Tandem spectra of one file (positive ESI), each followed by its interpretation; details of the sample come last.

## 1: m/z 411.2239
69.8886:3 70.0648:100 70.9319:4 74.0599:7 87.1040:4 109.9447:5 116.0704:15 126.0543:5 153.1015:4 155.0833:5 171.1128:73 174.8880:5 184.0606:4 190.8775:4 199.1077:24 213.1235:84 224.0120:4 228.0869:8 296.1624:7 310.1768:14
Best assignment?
Likely formula C19H30N4O6 ([M+H]+, ion C19H31N4O6+). It comes off at 1.6 min.
Chance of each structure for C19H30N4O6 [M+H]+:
  CC(O)C(N)C(=O)N1CCCC1C(=O)N1CCCC1C(=O)N1CCCC1C(=O)O (in silico) 0.22
  other 0.78
Peak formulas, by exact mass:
  310.1768 = C17H26O5+•
  228.0869 = C10H14NO5+
  213.1235 = C10H17N2O3+
  199.1077 = C9H15N2O3+
  184.0606 = C8H10NO4+
  171.1128 = C8H15N2O2+
  126.0543 = C6H8NO2+
  116.0704 = C5H10NO2+
  74.0599 = C3H8NO+
  70.0648 = C4H8N+

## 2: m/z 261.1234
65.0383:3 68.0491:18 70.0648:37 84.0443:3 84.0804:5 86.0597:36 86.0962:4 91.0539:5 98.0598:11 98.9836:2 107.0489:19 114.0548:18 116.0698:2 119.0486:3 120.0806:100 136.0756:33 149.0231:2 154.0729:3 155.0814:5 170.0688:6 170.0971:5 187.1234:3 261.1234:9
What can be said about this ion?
Likely formula C14H16N2O3 ([M+H]+, ion C14H17N2O3+). It comes off at 1.6 min.
Chance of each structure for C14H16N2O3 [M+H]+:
  cyclo(Phe-4-Hyp), O=C1C(Cc2ccccc2)N=C(O)C2CC(O)CN12 0.30
  cyclo(tyrosyl-prolyl), O=C1NC(Cc2ccc(O)cc2)C(=O)N2CCCC12 0.27
  cyclo(-L-Phe-D-6-Hyp), O=C1C(Cc2ccccc2)N=C(O)C2(O)CCCN12 0.09
  O=C1NC(Cc2ccccc2)C(=O)N2CCC(O)C12 0.03
  other 0.31
Peak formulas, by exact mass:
  261.1234 = C14H17N2O3+ precursor
  155.0814 = C7H11N2O2+
  136.0756 = C8H10NO+
  120.0806 = C8H10N+
  114.0548 = C5H8NO2+
  107.0489 = C7H7O+
  98.0598 = C5H8NO+
  91.0539 = C7H7+
  86.0962 = C5H12N+
  86.0597 = C4H8NO+
  84.0804 = C5H10N+
  70.0648 = C4H8N+
  68.0491 = C4H6N+

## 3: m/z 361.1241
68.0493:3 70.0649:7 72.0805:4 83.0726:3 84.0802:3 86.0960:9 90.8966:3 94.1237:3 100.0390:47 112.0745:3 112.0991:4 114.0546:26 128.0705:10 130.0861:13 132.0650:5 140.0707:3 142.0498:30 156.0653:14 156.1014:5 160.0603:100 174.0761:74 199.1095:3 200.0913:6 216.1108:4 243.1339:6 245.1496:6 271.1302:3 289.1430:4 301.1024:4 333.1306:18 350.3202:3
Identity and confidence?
The ion is C14H21N2O9+. Another ion of the same compound would help confirm this. It comes off at 1.6 min.
Peak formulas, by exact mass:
  245.1496 = C11H21N2O4+
  243.1339 = C11H19N2O4+
  200.0913 = C9H14NO4+
  174.0761 = C7H12NO4+
  160.0603 = C6H10NO4+
  156.1014 = C8H14NO2+
  156.0653 = C7H10NO3+
  142.0498 = C6H8NO3+
  132.0650 = C5H10NO3+
  130.0861 = C6H12NO2+
  128.0705 = C6H10NO2+
  114.0546 = C5H8NO2+
  100.0390 = C4H6NO2+
  86.0960 = C5H12N+
  70.0649 = C4H8N+

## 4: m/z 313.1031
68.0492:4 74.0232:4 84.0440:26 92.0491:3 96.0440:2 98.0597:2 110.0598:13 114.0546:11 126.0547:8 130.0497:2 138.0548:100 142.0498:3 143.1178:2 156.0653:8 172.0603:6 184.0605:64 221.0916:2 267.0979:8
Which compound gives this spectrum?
The ion is C13H17N2O7+. It comes off at 1.6 min.
Peak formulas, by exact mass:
  267.0979 = C12H15N2O5+ (CH2O2 lost)
  184.0605 = C8H10NO4+
  172.0603 = C7H10NO4+
  156.0653 = C7H10NO3+
  138.0548 = C7H8NO2+
  126.0547 = C6H8NO2+
  114.0546 = C5H8NO2+
  110.0598 = C6H8NO+
  84.0440 = C4H6NO+
  74.0232 = C2H4NO2+
  68.0492 = C4H6N+

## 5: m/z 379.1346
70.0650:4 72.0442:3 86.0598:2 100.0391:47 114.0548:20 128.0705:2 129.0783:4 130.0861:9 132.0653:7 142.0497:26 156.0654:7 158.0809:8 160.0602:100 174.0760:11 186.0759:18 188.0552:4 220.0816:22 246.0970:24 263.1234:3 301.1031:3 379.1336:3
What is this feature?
Likely formula C14H22N2O10 ([M+H]+, ion C14H23N2O10+). Class: Carboxylic acids and derivatives. It comes off at 1.6 min.
Peak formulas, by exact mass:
  379.1336 = C14H23N2O10+ precursor
  246.0970 = C10H16NO6+
  220.0816 = C8H14NO6+
  186.0759 = C8H12NO4+
  174.0760 = C7H12NO4+
  160.0602 = C6H10NO4+
  158.0809 = C7H12NO3+
  156.0654 = C7H10NO3+
  142.0497 = C6H8NO3+
  132.0653 = C5H10NO3+
  130.0861 = C6H12NO2+
  114.0548 = C5H8NO2+
  100.0391 = C4H6NO2+

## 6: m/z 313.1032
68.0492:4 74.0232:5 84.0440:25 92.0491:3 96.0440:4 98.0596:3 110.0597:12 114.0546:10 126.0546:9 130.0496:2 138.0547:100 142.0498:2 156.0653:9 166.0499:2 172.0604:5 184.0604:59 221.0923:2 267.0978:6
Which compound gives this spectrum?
The ion is C13H17N2O7+. Class: Carboxylic acids and derivatives. It comes off at 1.7 min.
Peak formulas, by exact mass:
  267.0978 = C12H15N2O5+ (CH2O2 lost)
  184.0604 = C8H10NO4+
  172.0604 = C7H10NO4+
  156.0653 = C7H10NO3+
  138.0547 = C7H8NO2+
  126.0546 = C6H8NO2+
  114.0546 = C5H8NO2+
  110.0597 = C6H8NO+
  96.0440 = C5H6NO+
  84.0440 = C4H6NO+
  74.0232 = C2H4NO2+

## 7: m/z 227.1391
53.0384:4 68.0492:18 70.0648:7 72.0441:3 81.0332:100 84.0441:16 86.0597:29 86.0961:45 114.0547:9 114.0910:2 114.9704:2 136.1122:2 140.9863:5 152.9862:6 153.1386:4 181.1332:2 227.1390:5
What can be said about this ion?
Likely formula C11H18N2O3 ([M+H]+, ion C11H19N2O3+). Class: Carboxylic acids and derivatives. It comes off at 1.7 min.
Chance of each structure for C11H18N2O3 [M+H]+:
  CC(C)CC1NC(=O)C2C(O)CCN2C1=O 0.13
  cyclo(L-Leu-L-4-Hyp), CC(C)CC1NC(=O)C2CC(O)CN2C1=O 0.03
  other 0.84
Peak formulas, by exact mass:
  227.1390 = C11H19N2O3+ precursor
  114.0547 = C5H8NO2+
  86.0961 = C5H12N+
  86.0597 = C4H8NO+
  84.0441 = C4H6NO+
  81.0332 = C5H5O+
  70.0648 = C4H8N+
  68.0492 = C4H6N+

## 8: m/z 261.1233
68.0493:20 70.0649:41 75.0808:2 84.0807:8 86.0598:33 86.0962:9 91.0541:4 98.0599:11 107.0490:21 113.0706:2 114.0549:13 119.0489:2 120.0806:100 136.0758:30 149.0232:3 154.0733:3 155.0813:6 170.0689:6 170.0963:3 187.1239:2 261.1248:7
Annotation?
Likely formula C14H16N2O3 ([M+H]+, ion C14H17N2O3+). It comes off at 1.8 min.
Chance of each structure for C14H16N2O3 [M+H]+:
  cyclo(Phe-4-Hyp), O=C1C(Cc2ccccc2)N=C(O)C2CC(O)CN12 0.30
  cyclo(tyrosyl-prolyl), O=C1NC(Cc2ccc(O)cc2)C(=O)N2CCCC12 0.27
  cyclo(-L-Phe-D-6-Hyp), O=C1C(Cc2ccccc2)N=C(O)C2(O)CCCN12 0.09
  O=C1NC(Cc2ccccc2)C(=O)N2CCC(O)C12 0.03
  other 0.31
Peak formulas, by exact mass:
  261.1248 = C14H17N2O3+ precursor
  155.0813 = C7H11N2O2+
  136.0758 = C8H10NO+
  120.0806 = C8H10N+
  114.0549 = C5H8NO2+
  107.0490 = C7H7O+
  98.0599 = C5H8NO+
  86.0962 = C5H12N+
  86.0598 = C4H8NO+
  84.0807 = C5H10N+
  70.0649 = C4H8N+
  68.0493 = C4H6N+

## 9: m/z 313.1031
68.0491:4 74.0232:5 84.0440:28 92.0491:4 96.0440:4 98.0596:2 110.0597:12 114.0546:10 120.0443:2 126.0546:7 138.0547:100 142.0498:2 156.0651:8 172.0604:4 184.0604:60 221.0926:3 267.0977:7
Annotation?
The ion is C13H17N2O7+. Class: Carboxylic acids and derivatives. It comes off at 1.8 min.
Peak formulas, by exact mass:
  267.0977 = C12H15N2O5+ (CH2O2 lost)
  184.0604 = C8H10NO4+
  172.0604 = C7H10NO4+
  156.0651 = C7H10NO3+
  138.0547 = C7H8NO2+
  126.0546 = C6H8NO2+
  114.0546 = C5H8NO2+
  110.0597 = C6H8NO+
  96.0440 = C5H6NO+
  92.0491 = C6H6N+
  84.0440 = C4H6NO+
  74.0232 = C2H4NO2+

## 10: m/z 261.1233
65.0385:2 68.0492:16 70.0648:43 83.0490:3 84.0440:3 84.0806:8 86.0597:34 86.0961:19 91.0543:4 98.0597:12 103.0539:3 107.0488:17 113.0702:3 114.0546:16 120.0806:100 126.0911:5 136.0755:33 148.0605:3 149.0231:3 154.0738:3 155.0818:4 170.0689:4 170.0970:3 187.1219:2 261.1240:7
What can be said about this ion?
Likely formula C14H16N2O3 ([M+H]+, ion C14H17N2O3+). It comes off at 1.9 min.
Chance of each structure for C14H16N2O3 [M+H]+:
  cyclo(Phe-4-Hyp), O=C1C(Cc2ccccc2)N=C(O)C2CC(O)CN12 0.30
  cyclo(tyrosyl-prolyl), O=C1NC(Cc2ccc(O)cc2)C(=O)N2CCCC12 0.27
  cyclo(-L-Phe-D-6-Hyp), O=C1C(Cc2ccccc2)N=C(O)C2(O)CCCN12 0.09
  O=C1NC(Cc2ccccc2)C(=O)N2CCC(O)C12 0.03
  other 0.31
Peak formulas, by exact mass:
  261.1240 = C14H17N2O3+ precursor
  155.0818 = C7H11N2O2+
  136.0755 = C8H10NO+
  126.0911 = C7H12NO+
  120.0806 = C8H10N+
  114.0546 = C5H8NO2+
  107.0488 = C7H7O+
  98.0597 = C5H8NO+
  91.0543 = C7H7+
  86.0961 = C5H12N+
  86.0597 = C4H8NO+
  84.0806 = C5H10N+
  70.0648 = C4H8N+
  68.0492 = C4H6N+

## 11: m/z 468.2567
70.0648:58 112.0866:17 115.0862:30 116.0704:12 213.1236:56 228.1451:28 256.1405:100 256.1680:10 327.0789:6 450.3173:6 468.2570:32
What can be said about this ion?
Likely formula C20H33N7O6 ([M+H]+, ion C20H34N7O6+). It comes off at 1.9 min.
Peak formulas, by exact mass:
  468.2570 = C20H34N7O6+ precursor
  256.1405 = C10H18N5O3+
  228.1451 = C9H18N5O2+
  213.1236 = C10H17N2O3+
  116.0704 = C5H10NO2+
  115.0862 = C5H11N2O+
  112.0866 = C5H10N3+
  70.0648 = C4H8N+

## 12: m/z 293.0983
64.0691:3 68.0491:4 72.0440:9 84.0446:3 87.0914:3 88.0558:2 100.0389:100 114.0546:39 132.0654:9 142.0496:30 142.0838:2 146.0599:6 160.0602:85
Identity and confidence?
Putatively EDDS (C10H16N2O8, [M+H]+): O=C(O)CC(NCCNC(CC(=O)O)C(=O)O)C(=O)O. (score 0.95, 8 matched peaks). It comes off at 1.9 min.
Peak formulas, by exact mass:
  160.0602 = C6H10NO4+ (piece *CCNC(CC(=O)O)C(=O)O)
  142.0496 = C6H8NO3+
  132.0654 = C5H10NO3+
  114.0546 = C5H8NO2+
  100.0389 = C4H6NO2+
  87.0914 = C4H11N2+
  72.0440 = C3H6NO+
  68.0491 = C4H6N+

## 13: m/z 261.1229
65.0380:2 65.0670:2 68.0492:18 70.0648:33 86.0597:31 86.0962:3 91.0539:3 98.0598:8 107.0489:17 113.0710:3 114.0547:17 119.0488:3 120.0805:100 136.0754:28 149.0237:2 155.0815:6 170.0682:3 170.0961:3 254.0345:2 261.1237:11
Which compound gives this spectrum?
Likely formula C14H16N2O3 ([M+H]+, ion C14H17N2O3+). Class: Carboxylic acids and derivatives. It comes off at 2.1 min.
Chance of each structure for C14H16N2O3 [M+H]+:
  cyclo(Phe-4-Hyp), O=C1C(Cc2ccccc2)N=C(O)C2CC(O)CN12 0.30
  cyclo(tyrosyl-prolyl), O=C1NC(Cc2ccc(O)cc2)C(=O)N2CCCC12 0.27
  cyclo(-L-Phe-D-6-Hyp), O=C1C(Cc2ccccc2)N=C(O)C2(O)CCCN12 0.09
  O=C1NC(Cc2ccccc2)C(=O)N2CCC(O)C12 0.03
  other 0.31
Peak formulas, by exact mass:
  261.1237 = C14H17N2O3+ precursor
  155.0815 = C7H11N2O2+
  136.0754 = C8H10NO+
  120.0805 = C8H10N+
  114.0547 = C5H8NO2+
  107.0489 = C7H7O+
  98.0598 = C5H8NO+
  86.0597 = C4H8NO+
  70.0648 = C4H8N+
  68.0492 = C4H6N+

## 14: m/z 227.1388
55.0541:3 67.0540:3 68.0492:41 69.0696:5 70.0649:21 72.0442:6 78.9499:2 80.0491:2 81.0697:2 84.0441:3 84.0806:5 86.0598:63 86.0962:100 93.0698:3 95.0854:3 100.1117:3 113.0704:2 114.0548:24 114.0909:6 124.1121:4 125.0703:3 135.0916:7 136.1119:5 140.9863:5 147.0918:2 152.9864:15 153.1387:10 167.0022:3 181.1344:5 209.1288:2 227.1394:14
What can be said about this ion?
Formula C11H18N2O3, ion [M+H]+. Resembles cyclo(L-Leu-L-4-Hyp) (CC(C)CC1NC(=O)C2CC(O)CN2C1=O) but not peak for peak; possibly an isomer. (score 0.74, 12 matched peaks). It comes off at 2.1 min.
Peak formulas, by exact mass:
  227.1394 = C11H19N2O3+ precursor
  153.1387 = C9H17N2+ (C2H2O3 lost)
  136.1119 = C9H14N+ (C2H5NO3 lost)
  124.1121 = C8H14N+
  114.0909 = C6H12NO+
  114.0548 = C5H8NO2+
  93.0698 = C7H9+
  86.0962 = C5H12N+
  86.0598 = C4H8NO+
  81.0697 = C6H9+
  80.0491 = C5H6N+
  72.0442 = C3H6NO+
  70.0649 = C4H8N+
  69.0696 = C5H9+
  68.0492 = C4H6N+
  67.0540 = C5H7+

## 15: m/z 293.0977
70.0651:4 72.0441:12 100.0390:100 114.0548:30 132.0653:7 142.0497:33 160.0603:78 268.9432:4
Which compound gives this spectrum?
Neutral formula C10H16N2O8 ([M+H]+); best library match EDDS, SMILES O=C(O)CC(NCCNC(CC(=O)O)C(=O)O)C(=O)O. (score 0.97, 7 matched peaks). It comes off at 2.1 min.
Peak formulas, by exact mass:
  160.0603 = C6H10NO4+ (piece *CCNC(CC(=O)O)C(=O)O)
  142.0497 = C6H8NO3+
  132.0653 = C5H10NO3+
  114.0548 = C5H8NO2+
  100.0390 = C4H6NO2+
  72.0441 = C3H6NO+
  70.0651 = C4H8N+

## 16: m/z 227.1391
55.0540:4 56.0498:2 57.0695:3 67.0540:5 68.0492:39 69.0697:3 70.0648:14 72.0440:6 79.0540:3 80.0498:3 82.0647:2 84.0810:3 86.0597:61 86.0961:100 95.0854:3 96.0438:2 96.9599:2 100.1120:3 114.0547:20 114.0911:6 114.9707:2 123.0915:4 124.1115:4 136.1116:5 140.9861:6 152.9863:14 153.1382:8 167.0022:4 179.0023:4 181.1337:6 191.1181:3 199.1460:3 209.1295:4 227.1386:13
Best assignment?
Level 3: C11H18N2O3 | [M+H]+ | cyclo(L-Leu-L-4-Hyp) or isomer | CC(C)CC1NC(=O)C2CC(O)CN2C1=O. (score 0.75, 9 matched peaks). It comes off at 2.2 min.
Peak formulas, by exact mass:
  227.1386 = C11H19N2O3+ precursor
  181.1337 = C10H17N2O+ (CH2O2 lost)
  153.1382 = C9H17N2+ (C2H2O3 lost)
  136.1116 = C9H14N+ (C2H5NO3 lost)
  114.0911 = C6H12NO+
  114.0547 = C5H8NO2+
  86.0961 = C5H12N+
  86.0597 = C4H8NO+
  68.0492 = C4H6N+

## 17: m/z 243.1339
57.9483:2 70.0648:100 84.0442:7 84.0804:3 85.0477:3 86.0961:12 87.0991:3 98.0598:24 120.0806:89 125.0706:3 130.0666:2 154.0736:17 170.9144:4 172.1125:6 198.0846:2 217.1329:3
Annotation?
The ion is C11H19N2O4+. It comes off at 2.2 min.
Chance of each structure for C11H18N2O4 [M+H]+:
  CC(C)C1NC(=O)C(CCC(=O)O)N(C)C1=O (in silico) 0.06
  CC(C)C(O)C1(O)NC(=O)C2CCCN2C1=O 0.06
  CC(CC1NC(=O)C(C(C)C)NC1=O)C(=O)O (in silico) 0.04
  other 0.84
Peak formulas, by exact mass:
  154.0736 = C7H10N2O2+•
  120.0806 = C8H10N+
  98.0598 = C5H8NO+
  86.0961 = C5H12N+
  84.0442 = C4H6NO+
  70.0648 = C4H8N+

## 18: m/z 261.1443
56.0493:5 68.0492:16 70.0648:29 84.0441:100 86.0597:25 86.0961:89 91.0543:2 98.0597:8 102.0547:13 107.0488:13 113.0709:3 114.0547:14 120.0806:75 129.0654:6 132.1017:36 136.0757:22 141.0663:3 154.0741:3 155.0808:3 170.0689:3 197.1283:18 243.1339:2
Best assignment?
Likely formula C11H20N2O5 ([M+H]+, ion C11H21N2O5+). Class: Carboxylic acids and derivatives. It comes off at 2.2 min.
Chance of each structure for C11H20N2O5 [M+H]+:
  Glu-Leu, CC(C)CC(NC(=O)C(N)CCC(=O)O)C(=O)O 0.28
  glutamylisoleucine, CCC(C)C(NC(=O)C(N)CCC(=O)O)C(=O)O 0.06
  other 0.66
Peak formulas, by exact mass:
  197.1283 = C10H17N2O2+ (CH2O2 + H2O lost)
  136.0757 = C8H10NO+
  132.1017 = C6H14NO2+
  129.0654 = C5H9N2O2+
  120.0806 = C8H10N+
  114.0547 = C5H8NO2+
  107.0488 = C7H7O+
  102.0547 = C4H8NO2+
  98.0597 = C5H8NO+
  86.0961 = C5H12N+
  86.0597 = C4H8NO+
  84.0441 = C4H6NO+
  70.0648 = C4H8N+
  68.0492 = C4H6N+
  56.0493 = C3H6N+

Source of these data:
Species: Amycolatopsis japonicum
MS platform: Orbitrap ID-X
Preparation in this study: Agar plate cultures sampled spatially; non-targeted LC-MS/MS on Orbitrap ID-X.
Setting: agar plate
Genotype: EDDS gene deletion mutant
Study: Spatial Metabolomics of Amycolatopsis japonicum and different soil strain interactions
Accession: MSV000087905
